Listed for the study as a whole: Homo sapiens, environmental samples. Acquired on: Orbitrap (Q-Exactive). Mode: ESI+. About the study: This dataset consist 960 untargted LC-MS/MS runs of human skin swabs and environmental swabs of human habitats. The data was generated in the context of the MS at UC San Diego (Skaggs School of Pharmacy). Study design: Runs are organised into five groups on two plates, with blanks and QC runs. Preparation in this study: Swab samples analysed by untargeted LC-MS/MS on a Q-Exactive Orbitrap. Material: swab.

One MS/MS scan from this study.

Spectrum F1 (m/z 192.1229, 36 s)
m/z 192.124=9(C8H18NO4+ precursor) 175.097=20(C8H15O4+) 174.091=10 165.103=13 161.060=20 157.086=16(C8H13O3+) 146.098=9 139.075=13(C8H11O2+) 135.044=37 133.065=16 132.102=100(C6H14NO2+) 129.055=15(C6H9O3+) 122.060=28(C7H8NO+) 111.045=12(C6H7O2+) 108.081=17(C7H10N+) 107.960=18 105.070=14 102.056=9 101.060=11(C5H9O2+) 95.050=18(C6H7O+) 94.066=9 93.071=11(C7H9+) 91.055=74(C7H7+) 89.060=22(C4H9O2+) 88.076=44(C4H10NO+) 88.040=80(C3H6NO2+) 87.045=98(C4H7O2+) 86.061=87(C4H8NO+).
What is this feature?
The ion is C8H18NO4+.
